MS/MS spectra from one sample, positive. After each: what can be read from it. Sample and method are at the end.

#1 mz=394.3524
89.0608 = 1428
133.0859 = 1642
151.0967 = 385
177.1134 = 519
195.1232 = 10000 C8H19O5+
377.3264 = 7505 C21H45O5+
394.3545 = 5649 C21H48NO5+ precursor
Call: Ion C21H48NO5+, likely [M+NH4]+ of C21H44O5; structure open. (p = 0.95). RT = 130 s.
Chance of each structure for C21H44O5 [M+NH4]+: 2-[2-[2-(2-tridecoxyethoxy)ethoxy]ethoxy]ethanol, CCCCCCCCCCCCCOCCOCCOCCOCCO, p=0.26; 2-[2-[2-[2-(11-methyldodecoxy)ethoxy]ethoxy]ethoxy]ethanol, CC(C)CCCCCCCCCCOCCOCCOCCOCCO, p=0.03; other, p=0.71

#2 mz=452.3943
89.0609 = 1178
133.0858 = 2142
177.1122 = 649
195.1223 = 365
239.1487 = 10000 C10H23O6+
435.3681 = 5269 C24H51O6+
452.3951 = 9883 C24H54NO6+ precursor
Call: Ion C24H54NO6+, likely [M+NH4]+ of C24H50O6; structure open. (p = 0.98). RT = 151 s.
Chance of each structure for C24H50O6 [M+NH4]+: CCCCCCCCCCCCCCOCCOCCOCCOCCOCCO, p=0.43; CCCCCCCCCCCCC(C)OCCOCCOCCOCCOCCO (in silico), p=0.05; other, p=0.52

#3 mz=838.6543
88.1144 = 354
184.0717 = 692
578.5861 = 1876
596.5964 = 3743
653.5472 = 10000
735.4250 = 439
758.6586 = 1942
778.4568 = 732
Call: No annotation. RT = 383 s

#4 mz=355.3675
303.3051 = 1143
321.3157 = 1906
338.3422 = 10000 C22H44NO+
355.3685 = 537 C22H47N2O+ precursor
Call: Composition C22H47N2O+; not identified further. (p = 0.97). RT = 271 s

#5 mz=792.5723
493.3860 = 382
603.5327 = 10000 C39H71O4+
607.5495 = 591
734.5568 = 1646
775.5229 = 333
775.5502 = 828 C42H80O10P+
Call: PG 36:2, C42H79O10P, [M+NH4]+; phosphatidylglycerol (or its isomer BMP) by its class-specific fragments. RT = 362 s

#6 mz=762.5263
184.0726 = 613
577.5192 = 10000 C37H69O4+
621.4873 = 491 C34H70O7P+
704.5786 = 2722
762.5266 = 8770 C40H77NO10P+ precursor
Call: Lipid: PS 34:1 (C40H76NO10P, [M+H]+). RT = 352 s

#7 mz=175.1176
60.0595 = 680
70.0674 = 4165
70.0909 = 145
112.0882 = 251
115.0879 = 183
116.0712 = 1013 C5H10NO2+
130.0973 = 933 C5H12N3O+
157.1099 = 232
158.0929 = 895 C6H12N3O2+
175.1183 = 10000 C6H15N4O2+ precursor
Call: [M+H]+ of Arginine (C6H14N4O2); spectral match. N=C(N)NCCCC(N)C(=O)O. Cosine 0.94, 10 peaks. RT = 295 s

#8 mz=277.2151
158.0108 = 459
179.1063 = 1624 C11H15O2+
221.1168 = 367
235.1687 = 10000 C15H23O2+
277.2162 = 5742 C18H29O2+ precursor
Call: Ion C18H29O2+, likely [M+H]+ of C18H28O2; structure open. (p = 0.97). RT = 318 s

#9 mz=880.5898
603.5326 = 10000 C39H71O4+
863.5637 = 1588 C45H84O13P+
880.5879 = 2478 C45H87NO13P+ precursor
Call: Ion C45H87NO13P+, likely [M+NH4]+ of C45H83O13P; structure open. Likely class: Glycerophospholipids. (p = 1.00). RT = 352 s

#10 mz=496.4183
89.0609 = 554
133.0862 = 995
177.1116 = 544
239.1492 = 180
283.1756 = 5513 C12H27O7+
479.3930 = 1960 C26H55O7+
496.4205 = 10000 C26H58NO7+ precursor
Call: Ion C26H58NO7+, likely [M+NH4]+ of C26H54O7; structure open. (p = 0.99). RT = 147 s.
Chance of each structure for C26H54O7 [M+NH4]+: 3,6,9,12,15,18-Hexaoxadotriacontan-1-ol, CCCCCCCCCCCCCCOCCOCCOCCOCCOCCOCCO, p=0.30; CCCCCCCCCCCCC(C)OCCOCCOCCOCCOCCOCCO (in silico), p=0.07; other, p=0.63

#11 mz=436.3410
149.0241 = 3052 C8H5O3+
167.0341 = 596 C8H7O4+
217.0646 = 174
261.0390 = 197
261.1551 = 341
279.1594 = 674 C16H23O4+
377.1270 = 1392
391.2862 = 4077 C24H39O4+
419.3726 = 485
436.3432 = 10000 C26H46NO4+ precursor
Call: Ion C26H46NO4+, likely [M+NH4]+ of C26H42O4; structure open. (p = 0.91). RT = 228 s

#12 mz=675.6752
303.3042 = 533 C22H39+
321.3149 = 1146 C22H41O+
338.3412 = 10000 C22H44NO+
675.6745 = 3901 C44H87N2O2+ precursor
Call: Composition C44H87N2O2+; not identified further. (p = 0.98). RT = 270 s

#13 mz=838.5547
339.2884 = 10000 C21H39O3+
385.2747 = 5925 C25H37O3+
649.5255 = 561
653.5511 = 348
785.5117 = 545 C46H74O8P+
803.5006 = 1350
803.5328 = 818
821.5331 = 3974 C46H78O10P+
821.5844 = 390
Call: Tentative composition C46H81NO10P+. RT = 309 s

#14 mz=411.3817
57.0744 = 159
67.0562 = 450
74.0983 = 165
81.0717 = 142
109.1021 = 4717 C8H13+
127.1120 = 1053 C8H15O+
267.2685 = 285 C18H35O+
351.2555 = 146
393.3730 = 1708 C26H49O2+
411.3832 = 10000 C26H51O3+ precursor
Call: Composition C26H51O3+; not identified further. (p = 1.00). RT = 274 s

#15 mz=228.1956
55.0583 = 611
67.0546 = 1493 C5H7+
81.0720 = 1348
95.0864 = 1998 C7H11+
97.1048 = 614
109.1025 = 1475
175.1478 = 3411 C13H19+
193.1577 = 1871 C13H21O+
211.1693 = 2000 C13H23O2+
228.1965 = 10000 C13H26NO2+ precursor
Call: Composition C13H26NO2+; not identified further. Likely class: Fatty Acyls. (p = 1.00). RT = 199 s

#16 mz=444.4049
121.1006 = 538 C9H13+
139.1122 = 952 C9H15O+
185.1165 = 7178 C10H17O3+
203.1276 = 378
297.2400 = 1014
315.2527 = 1545 C18H35O4+
427.3761 = 10000 C26H51O4+
444.4037 = 2334 C26H54NO4+ precursor
Call: Composition C26H54NO4+; not identified further. Likely class: Fatty Acyls. (p = 1.00). RT = 331 s

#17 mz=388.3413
101.0607 = 839 C5H9O2+
111.0446 = 1370 C6H7O2+
129.0552 = 4824 C6H9O3+
147.0653 = 1558 C6H11O4+
241.1812 = 1492
259.1920 = 2081 C14H27O4+
371.3161 = 10000 C22H43O4+
388.3417 = 1555 C22H46NO4+ precursor
Call: Composition C22H46NO4+; not identified further. (p = 1.00). RT = 253 s

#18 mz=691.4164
301.1411 = 2952 C16H22NaO4+
413.2661 = 10000 C24H38NaO4+
691.4182 = 4084 C40H60NaO8+ precursor
Call: Composition C40H60NaO8+; not identified further. (p = 0.94). RT = 231 s

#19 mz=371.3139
59.0631 = 1028
71.0865 = 752 C5H11+
101.0602 = 1947 C5H9O2+
111.0454 = 2883
129.0553 = 9033 C6H9O3+
147.0658 = 2773 C6H11O4+
241.1808 = 2281 C14H25O3+
259.1929 = 2678
354.3561 = 486
371.3152 = 10000 C22H43O4+ precursor
Call: [M+H]+ of Di(2-ethylhexyl) adipate (C22H42O4); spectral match. CCCCC(CC)COC(=O)CCCCC(=O)OCC(CC)CCCC. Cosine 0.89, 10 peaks. Co-elutes with scan 17, which gives this ion as a fragment: possibly formed in the source. RT = 253 s

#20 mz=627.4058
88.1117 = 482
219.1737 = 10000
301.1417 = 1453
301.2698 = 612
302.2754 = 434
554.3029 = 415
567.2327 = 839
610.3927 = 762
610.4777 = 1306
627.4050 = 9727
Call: Unknown. RT = 185 s

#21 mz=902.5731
339.2895 = 464 C21H39O3+
625.5176 = 10000
885.5472 = 1846 C47H82O13P+
902.5741 = 3071 C47H85NO13P+ precursor
Call: Ion C47H85NO13P+, likely [M+NH4]+ of C47H81O13P; structure open. (p = 1.00). RT = 325 s

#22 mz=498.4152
165.0896 = 5835
193.0853 = 1982 C11H13O3+
211.0964 = 3145 C11H15O4+
372.9760 = 648
463.3784 = 10000 C29H51O4+
498.4180 = 3845 C29H56NO5+ precursor
Call: Ion C29H56NO5+, likely [M+NH4]+ of C29H52O5; structure open. (p = 0.98). RT = 328 s

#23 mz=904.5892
341.3053 = 645 C21H41O3+
627.5333 = 10000 C41H71O4+
887.5627 = 1869 C47H84O13P+
904.5883 = 1737 C47H87NO13P+ precursor
Call: Ion C47H87NO13P+, likely [M+NH4]+ of C47H83O13P; structure open. (p = 0.99). RT = 355 s

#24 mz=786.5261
601.5188 = 10000 C39H69O4+
645.4720 = 466
786.5214 = 9316 C42H77NO10P+ precursor
Call: phosphatidylserine; PS 36:3; C42H76NO10P; [M+H]+. RT = 329 s

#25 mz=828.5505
623.5015 = 147
645.4848 = 1385
769.4775 = 1649 C43H71NaO8P+
828.5510 = 10000 C46H80NNaO8P+ precursor
Call: Ion C46H80NNaO8P+, likely [M+Na]+ of C46H80NO8P; structure open. (p = 0.92). RT = 367 s

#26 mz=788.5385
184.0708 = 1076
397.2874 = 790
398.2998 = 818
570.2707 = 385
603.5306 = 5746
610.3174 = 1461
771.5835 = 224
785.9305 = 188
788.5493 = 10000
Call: Lipid: PS 36:2 (C42H78NO10P, [M+H]+). RT = 247 s

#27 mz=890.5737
327.2888 = 551 C20H39O3+
613.5175 = 10000 C40H69O4+
873.5487 = 1852 C46H82O13P+
890.5742 = 2006 C46H85NO13P+ precursor
Call: Ion C46H85NO13P+, likely [M+NH4]+ of C46H81O13P; structure open. (p = 0.99). RT = 335 s

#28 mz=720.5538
184.0734 = 1953 C5H15NO4P+
577.5193 = 3196 C37H69O4+
703.5262 = 264 C39H76O8P+
720.5564 = 10000 C39H79NO8P+ precursor
Call: Level 3: PC 31:0 | C39H78NO8P | [M+H]+. Only the total of carbons and double bonds is known. RT = 379 s

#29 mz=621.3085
223.0518 = 612 C11H12O3P+
271.2058 = 410 C19H27O+
279.1146 = 606 C15H20O3P+
335.1768 = 654
397.0586 = 177 C17H19O7P2+
433.1538 = 226 C19H31O7P2+
453.1223 = 988 C21H27O7P2+
509.1861 = 3167 C25H35O7P2+
565.2482 = 2236 C29H43O7P2+
621.3107 = 10000 C33H51O7P2+ precursor
Call: Ion C33H51O7P2+, likely [M+H]+ of C33H50O7P2; structure open. Likely class: Benzene and substituted derivatives. (p = 0.94). RT = 290 s.
Chance of each structure for C33H50O7P2 [M+H]+: CC(C)(C)c1ccc(OP2OCC3(CO2)COP(=O)(Oc2ccc(C(C)(C)C)cc2C(C)(C)C)OC3)c(C(C)(C)C)c1, p=0.30; CC(C)(C)c1ccc(OP2(=O)OCC3(CO2)COP(=O)(c2ccc(C(C)(C)C)cc2C(C)(C)C)OC3)c(C(C)(C)C)c1 (in silico), p=0.04; other, p=0.66

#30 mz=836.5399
337.2733 = 10000 C21H37O3+
361.2756 = 3596 C23H37O3+
385.2706 = 5562 C18H42O6P+
621.2945 = 620
651.5256 = 635
651.5471 = 1187 C40H76O4P+
776.2658 = 520
801.5199 = 2683
819.5217 = 5249 C46H76O10P+
836.5462 = 8872 C46H79NO10P+ precursor
Call: Ion C46H79NO10P+, likely [M+NH4]+ of C46H75O10P; structure open. Likely class: Glycerophospholipids. (p = 0.97). RT = 283 s

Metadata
Species: Mus musculus
Study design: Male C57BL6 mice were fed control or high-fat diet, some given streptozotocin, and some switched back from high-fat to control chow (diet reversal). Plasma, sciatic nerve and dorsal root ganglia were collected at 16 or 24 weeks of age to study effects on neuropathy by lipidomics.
Treatment: control diet
Time: 16 weeks of age
Material: dorsal root ganglia
Strain: C57BL/6
Project: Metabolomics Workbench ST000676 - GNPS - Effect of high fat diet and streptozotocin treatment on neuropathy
